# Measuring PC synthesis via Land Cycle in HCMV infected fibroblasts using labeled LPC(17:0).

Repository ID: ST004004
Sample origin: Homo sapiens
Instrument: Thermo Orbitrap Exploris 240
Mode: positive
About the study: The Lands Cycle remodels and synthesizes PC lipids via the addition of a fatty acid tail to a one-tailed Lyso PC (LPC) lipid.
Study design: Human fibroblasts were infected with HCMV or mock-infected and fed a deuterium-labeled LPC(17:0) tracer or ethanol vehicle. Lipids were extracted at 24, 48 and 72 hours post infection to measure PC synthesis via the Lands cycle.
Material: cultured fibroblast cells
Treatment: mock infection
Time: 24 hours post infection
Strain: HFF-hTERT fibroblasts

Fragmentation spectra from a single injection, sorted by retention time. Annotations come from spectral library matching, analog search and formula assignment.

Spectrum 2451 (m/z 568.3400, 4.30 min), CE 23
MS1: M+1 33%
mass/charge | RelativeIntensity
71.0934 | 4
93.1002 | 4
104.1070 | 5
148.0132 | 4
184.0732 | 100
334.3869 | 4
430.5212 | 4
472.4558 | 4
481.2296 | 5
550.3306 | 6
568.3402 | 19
LPC 22:6, C30H50NO7P, [M+H]+; lysophosphatidylcholine by its class-specific fragments. Double-bond position and branching are not determined.
Assigned peaks: 104.1070 = C5H14NO+ | 184.0732 = C5H15NO4P+ | 568.3402 = C30H51NO7P+ precursor

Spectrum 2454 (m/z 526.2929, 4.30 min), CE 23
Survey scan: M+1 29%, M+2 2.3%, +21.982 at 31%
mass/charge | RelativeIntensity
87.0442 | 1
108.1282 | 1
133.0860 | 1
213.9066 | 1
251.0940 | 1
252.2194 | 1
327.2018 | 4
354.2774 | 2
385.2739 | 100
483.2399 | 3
[M+H]+ of LPE 22:6, C27H44NO7P (rule-based lipid annotation). Double-bond position and branching are not determined.
Assigned peaks: 385.2739 = C25H37O3+ (loss of C2H8NO4P)

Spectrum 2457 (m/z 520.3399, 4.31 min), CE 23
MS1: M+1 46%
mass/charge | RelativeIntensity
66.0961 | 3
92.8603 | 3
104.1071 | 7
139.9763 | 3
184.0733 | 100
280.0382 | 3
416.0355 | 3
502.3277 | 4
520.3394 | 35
Fragments are those of a lysophosphatidylcholine. Mass fits LPC 18:2, C26H50NO7P, as [M+H]+. The chain is known only by its carbons and double bonds.
Assigned peaks: 104.1071 = C5H14NO+ | 184.0733 = C5H15NO4P+ | 502.3277 = C26H49NO6P+ (loss of H2O) | 520.3394 = C26H51NO7P+ precursor

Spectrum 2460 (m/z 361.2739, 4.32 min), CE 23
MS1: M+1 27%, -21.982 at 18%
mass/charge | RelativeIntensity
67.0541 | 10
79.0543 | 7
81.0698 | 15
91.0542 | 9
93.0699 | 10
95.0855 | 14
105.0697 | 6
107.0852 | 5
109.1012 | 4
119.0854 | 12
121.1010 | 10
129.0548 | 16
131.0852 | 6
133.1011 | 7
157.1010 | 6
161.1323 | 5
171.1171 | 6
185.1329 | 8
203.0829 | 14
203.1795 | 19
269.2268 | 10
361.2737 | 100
Ion formula C23H37O3+; adduct and structure open. (p = 1.00).
Assigned peaks: 67.0541 = C5H7+ | 79.0543 = C6H7+ | 81.0698 = C6H9+ | 91.0542 = C7H7+ | 93.0699 = C7H9+ | 95.0855 = C7H11+ | 105.0697 = C8H9+ | 107.0852 = C8H11+ | 109.1012 = C8H13+ | 119.0854 = C9H11+ | 121.1010 = C9H13+ | 129.0548 = C6H9O3+ | 131.0852 = C10H11+ | 133.1011 = C10H13+ | 157.1010 = C12H13+ | 161.1323 = C12H17+ | 171.1171 = C13H15+ (loss of C10H22O3) | 185.1329 = C14H17+ (loss of C9H20O3) | 203.1795 = C15H23+ (loss of C8H14O3) | 269.2268 = C20H29+ (loss of C3H8O3) | 361.2737 = C23H37O3+ precursor

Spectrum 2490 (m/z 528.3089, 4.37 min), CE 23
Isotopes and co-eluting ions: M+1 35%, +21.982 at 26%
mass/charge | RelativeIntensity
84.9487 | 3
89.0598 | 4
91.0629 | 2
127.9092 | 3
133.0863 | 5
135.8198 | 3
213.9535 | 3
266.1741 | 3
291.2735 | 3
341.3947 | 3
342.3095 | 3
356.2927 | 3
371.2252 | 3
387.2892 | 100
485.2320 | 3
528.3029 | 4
[M+H]+ of LPE 22:5, C27H46NO7P (rule-based lipid annotation). The chain is known only by its carbons and double bonds.
Assigned peaks: 387.2892 = C25H39O3+ (loss of C2H8NO4P) | 528.3029 = C27H47NO7P+ precursor

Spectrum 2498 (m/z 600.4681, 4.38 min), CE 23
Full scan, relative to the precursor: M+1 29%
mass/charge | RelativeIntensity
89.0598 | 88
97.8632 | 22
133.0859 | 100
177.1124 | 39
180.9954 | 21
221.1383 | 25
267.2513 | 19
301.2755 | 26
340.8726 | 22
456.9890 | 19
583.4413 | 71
Ion formula C30H66NO10+; adduct and structure open. (p = 0.98).
Assigned peaks: 89.0598 = C4H9O2+ | 133.0859 = C6H13O3+ | 177.1124 = C8H17O4+ | 221.1383 = C10H21O5+ | 301.2755 = C21H35N+• | 583.4413 = C30H63O10+ (loss of NH3)

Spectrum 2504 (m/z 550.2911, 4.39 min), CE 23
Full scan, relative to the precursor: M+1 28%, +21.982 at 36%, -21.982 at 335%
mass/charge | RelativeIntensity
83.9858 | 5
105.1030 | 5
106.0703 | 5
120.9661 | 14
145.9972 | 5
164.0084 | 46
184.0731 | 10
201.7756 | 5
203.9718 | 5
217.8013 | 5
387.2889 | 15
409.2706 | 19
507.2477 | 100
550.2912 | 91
Ion formula C27H46NNaO7P+; adduct and structure open. Likely class: Glycerophospholipids. (p = 0.98).
Assigned peaks: 145.9972 = C2H6NNaO3P+ | 164.0084 = C2H8NNaO4P+ | 387.2889 = C25H39O3+ (loss of C2H7NNaO4P) | 409.2706 = C25H38NaO3+ (loss of C2H8NO4P) | 507.2477 = C25H41NaO7P+ (loss of C2H5N) | 550.2912 = C27H46NNaO7P+ precursor

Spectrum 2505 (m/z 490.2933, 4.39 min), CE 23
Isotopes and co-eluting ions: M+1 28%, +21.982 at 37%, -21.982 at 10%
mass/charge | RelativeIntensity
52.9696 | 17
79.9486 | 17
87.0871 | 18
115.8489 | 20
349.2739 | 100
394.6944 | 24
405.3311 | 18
LPE 19:3, C24H44NO7P, [M+H]+; lysophosphatidylethanolamine by its class-specific fragments. Double-bond position and branching are not determined.
Assigned peaks: 349.2739 = C22H37O3+ (loss of C2H8NO4P)

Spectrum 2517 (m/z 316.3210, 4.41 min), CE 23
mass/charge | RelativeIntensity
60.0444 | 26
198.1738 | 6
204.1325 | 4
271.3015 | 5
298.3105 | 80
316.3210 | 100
Ion formula C19H42NO2+; adduct and structure open. (p = 1.00).
Assigned peaks: 60.0444 = C2H6NO+ | 298.3105 = C19H40NO+ (loss of H2O) | 316.3210 = C19H42NO2+ precursor

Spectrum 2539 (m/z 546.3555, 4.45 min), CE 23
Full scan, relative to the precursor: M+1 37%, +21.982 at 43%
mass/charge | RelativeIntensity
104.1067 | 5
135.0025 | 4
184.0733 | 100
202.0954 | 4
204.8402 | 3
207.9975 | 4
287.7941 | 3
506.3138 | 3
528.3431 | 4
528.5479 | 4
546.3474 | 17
Lipid: LPC 20:3 (C28H52NO7P, [M+H]+). The chain is known only by its carbons and double bonds.
Assigned peaks: 104.1067 = C5H14NO+ | 184.0733 = C5H15NO4P+

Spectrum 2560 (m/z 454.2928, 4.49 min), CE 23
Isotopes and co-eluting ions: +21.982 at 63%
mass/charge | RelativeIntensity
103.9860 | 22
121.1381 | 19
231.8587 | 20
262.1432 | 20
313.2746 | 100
Lipid: LPE 16:0 (C21H44NO7P, [M+H]+). Branching and the place of the chain on the backbone are not determined.
Assigned peaks: 313.2746 = C19H37O3+ (loss of C2H8NO4P)

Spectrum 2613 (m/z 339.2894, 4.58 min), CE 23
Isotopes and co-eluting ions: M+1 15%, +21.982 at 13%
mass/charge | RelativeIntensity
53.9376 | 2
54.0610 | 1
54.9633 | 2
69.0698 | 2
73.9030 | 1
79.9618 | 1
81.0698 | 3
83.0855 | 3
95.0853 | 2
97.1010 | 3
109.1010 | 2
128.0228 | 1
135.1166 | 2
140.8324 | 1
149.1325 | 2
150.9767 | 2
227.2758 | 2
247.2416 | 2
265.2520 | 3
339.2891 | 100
Ion formula C21H39O3+; adduct and structure open. (p = 0.97).
Assigned peaks: 69.0698 = C5H9+ | 81.0698 = C6H9+ | 83.0855 = C6H11+ | 95.0853 = C7H11+ | 97.1010 = C7H13+ | 109.1010 = C8H13+ | 135.1166 = C10H15+ | 149.1325 = C11H17+ (loss of C10H22O3) | 247.2416 = C18H31+ (loss of C3H8O3) | 265.2520 = C18H33O+ (loss of C3H6O2) | 339.2891 = C21H39O3+ precursor

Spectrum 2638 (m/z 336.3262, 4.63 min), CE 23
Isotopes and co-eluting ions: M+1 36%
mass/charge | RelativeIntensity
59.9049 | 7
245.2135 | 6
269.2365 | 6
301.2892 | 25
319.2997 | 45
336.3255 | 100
Best ion formula, uncertain: C22H42NO+. (p = 0.89).
Assigned peaks: 301.2892 = C22H37+ (loss of H2O + NH3) | 319.2997 = C22H39O+ (loss of NH3) | 336.3255 = C22H42NO+ precursor

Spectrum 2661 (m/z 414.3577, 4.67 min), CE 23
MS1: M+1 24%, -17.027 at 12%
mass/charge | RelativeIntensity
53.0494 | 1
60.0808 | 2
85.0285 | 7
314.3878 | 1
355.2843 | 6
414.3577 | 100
[M+H]+ of CAR 17:0, C24H47NO4 (rule-based lipid annotation).
Assigned peaks: 60.0808 = C3H10N+ | 85.0285 = C4H5O2+ | 355.2843 = C21H39O4+ (loss of C3H9N) | 414.3577 = C24H48NO4+ precursor

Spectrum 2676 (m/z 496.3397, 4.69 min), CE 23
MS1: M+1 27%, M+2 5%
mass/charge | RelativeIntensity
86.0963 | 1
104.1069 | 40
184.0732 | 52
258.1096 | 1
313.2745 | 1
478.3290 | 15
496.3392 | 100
LPC 16:0, C24H50NO7P, [M+H]+; lysophosphatidylcholine by its class-specific fragments.
Assigned peaks: 104.1069 = C5H14NO+ | 184.0732 = C5H15NO4P+ | 478.3290 = C24H49NO6P+ (loss of H2O) | 496.3392 = C24H51NO7P+ precursor

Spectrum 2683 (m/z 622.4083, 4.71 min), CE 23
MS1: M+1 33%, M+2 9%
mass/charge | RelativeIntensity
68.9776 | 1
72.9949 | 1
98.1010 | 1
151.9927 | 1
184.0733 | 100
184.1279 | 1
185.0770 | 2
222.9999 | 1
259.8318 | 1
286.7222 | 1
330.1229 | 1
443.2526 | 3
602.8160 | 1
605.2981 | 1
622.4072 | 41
Ion formula C31H61NO9P+; adduct and structure open. (p = 0.97).
Assigned peaks: 184.0733 = C5H15NO4P+ | 622.4072 = C31H61NO9P+ precursor

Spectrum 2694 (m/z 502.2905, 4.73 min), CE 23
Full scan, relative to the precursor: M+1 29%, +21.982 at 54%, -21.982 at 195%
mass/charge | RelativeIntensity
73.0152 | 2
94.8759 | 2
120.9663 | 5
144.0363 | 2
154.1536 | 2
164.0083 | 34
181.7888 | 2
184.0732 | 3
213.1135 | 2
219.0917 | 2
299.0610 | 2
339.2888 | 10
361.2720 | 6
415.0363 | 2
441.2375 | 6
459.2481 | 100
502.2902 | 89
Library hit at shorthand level: LPE 18:1 | C23H46NO7P | [M+Na]+. Double-bond position and branching are not determined.
Assigned peaks: 164.0083 = C2H8NNaO4P+ | 339.2888 = C21H39O3+ (loss of C2H7NNaO4P) | 361.2720 = C21H38NaO3+ (loss of C2H8NO4P) | 441.2375 = C21H39NaO6P+ (loss of C2H7NO) | 459.2481 = C21H41NaO7P+ (loss of C2H5N) | 502.2902 = C23H46NNaO7P+ precursor

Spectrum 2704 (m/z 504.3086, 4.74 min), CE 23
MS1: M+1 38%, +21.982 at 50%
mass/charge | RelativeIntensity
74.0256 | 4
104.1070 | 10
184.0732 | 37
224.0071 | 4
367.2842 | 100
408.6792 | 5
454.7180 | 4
LPC 17:3, C25H46NO7P, [M+H]+; lysophosphatidylcholine by its class-specific fragments.
Assigned peaks: 104.1070 = C5H14NO+ | 184.0732 = C5H15NO4P+ | 367.2842 = C22H39O4+ (loss of C3H8NO3P)

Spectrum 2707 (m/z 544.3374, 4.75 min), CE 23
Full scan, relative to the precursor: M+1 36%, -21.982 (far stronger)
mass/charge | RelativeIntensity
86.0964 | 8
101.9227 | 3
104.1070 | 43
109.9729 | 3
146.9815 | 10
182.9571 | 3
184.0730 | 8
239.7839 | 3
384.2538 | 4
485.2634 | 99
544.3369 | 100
Likely formula C26H52NO7P ([M+Na]+, ion C26H52NNaO7P+). Likely class: Glycerophospholipids. (p = 0.96).
Assigned peaks: 86.0964 = C5H12N+ | 104.1070 = C5H14NO+ | 146.9815 = C2H5NaO4P+ | 485.2634 = C23H43NaO7P+ (loss of C3H9N) | 544.3369 = C26H52NNaO7P+ precursor

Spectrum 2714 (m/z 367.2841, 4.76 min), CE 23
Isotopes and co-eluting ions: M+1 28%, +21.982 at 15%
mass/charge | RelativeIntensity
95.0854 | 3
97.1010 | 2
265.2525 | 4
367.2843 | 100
Ion formula C22H39O4+; adduct and structure open. (p = 0.94).
Assigned peaks: 95.0854 = C7H11+ | 97.1010 = C7H13+ | 265.2525 = C18H33O+ (loss of C4H6O3) | 367.2843 = C22H39O4+ precursor
Structure candidates for C22H42O6 [M+H-2H2O]+, most likely first: Span 40, CCCCCCCCCCCCCCCC(=O)OCC(O)C1OCC(O)C1O: 0.30 | other: 0.70

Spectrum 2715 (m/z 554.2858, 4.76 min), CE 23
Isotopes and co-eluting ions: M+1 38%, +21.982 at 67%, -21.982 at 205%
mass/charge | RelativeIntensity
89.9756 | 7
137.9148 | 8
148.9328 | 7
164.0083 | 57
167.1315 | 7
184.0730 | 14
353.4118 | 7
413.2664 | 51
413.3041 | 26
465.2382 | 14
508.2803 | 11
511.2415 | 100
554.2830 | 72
Ion formula C26H46NNaO8P+; adduct and structure open. (p = 0.97).
Assigned peaks: 164.0083 = C2H8NNaO4P+ | 465.2382 = C23H39NaO6P+ (loss of C3H7NO2) | 508.2803 = C25H44NNaO6P+ (loss of CH2O2) | 511.2415 = C24H41NaO8P+ (loss of C2H5N) | 554.2830 = C26H46NNaO8P+ precursor

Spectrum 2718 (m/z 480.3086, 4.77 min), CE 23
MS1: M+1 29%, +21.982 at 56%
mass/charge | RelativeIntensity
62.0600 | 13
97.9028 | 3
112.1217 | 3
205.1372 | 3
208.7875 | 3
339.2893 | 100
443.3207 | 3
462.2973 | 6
[M+H]+ of LPE 18:1, C23H46NO7P (rule-based lipid annotation).
Assigned peaks: 62.0600 = C2H8NO+ | 339.2893 = C21H39O3+ (loss of C2H8NO4P) | 462.2973 = C23H45NO6P+ (loss of H2O)

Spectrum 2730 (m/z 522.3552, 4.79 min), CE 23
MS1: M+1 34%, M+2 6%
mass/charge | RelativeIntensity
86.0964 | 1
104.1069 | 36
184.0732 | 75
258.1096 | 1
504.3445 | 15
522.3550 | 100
Level 3: LPC 18:1 | C26H52NO7P | [M+H]+. The chain is known only by its carbons and double bonds.
Assigned peaks: 104.1069 = C5H14NO+ | 184.0732 = C5H15NO4P+ | 504.3445 = C26H51NO6P+ (loss of H2O) | 522.3550 = C26H53NO7P+ precursor

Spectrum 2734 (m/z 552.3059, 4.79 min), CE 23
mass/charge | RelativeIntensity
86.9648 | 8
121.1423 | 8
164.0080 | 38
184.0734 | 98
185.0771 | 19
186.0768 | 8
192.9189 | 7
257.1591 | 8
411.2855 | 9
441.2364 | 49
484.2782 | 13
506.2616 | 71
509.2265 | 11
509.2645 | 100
Ion formula C27H48NNaO7P+; adduct and structure open. Likely class: Glycerophospholipids. (p = 0.97).
Assigned peaks: 164.0080 = C2H8NNaO4P+ | 441.2364 = C21H39NaO6P+ (loss of C6H9NO) | 484.2782 = C23H44NNaO6P+ (loss of C4H4O) | 509.2645 = C25H43NaO7P+ (loss of C2H5N)

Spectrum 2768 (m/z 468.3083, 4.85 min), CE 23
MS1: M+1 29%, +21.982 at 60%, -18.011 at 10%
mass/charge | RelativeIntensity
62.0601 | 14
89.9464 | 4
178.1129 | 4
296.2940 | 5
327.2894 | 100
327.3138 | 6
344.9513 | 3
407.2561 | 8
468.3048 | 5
[M+H]+ of LPE 17:0, C22H46NO7P (rule-based lipid annotation). The spectrum gives chain length, not branching or attachment site.
Assigned peaks: 62.0601 = C2H8NO+ | 296.2940 = C19H38NO+ (loss of C3H9O6P) | 327.2894 = C20H39O3+ (loss of C2H8NO4P) | 407.2561 = C20H40O6P+ (loss of C2H7NO) | 468.3048 = C22H47NO7P+ precursor
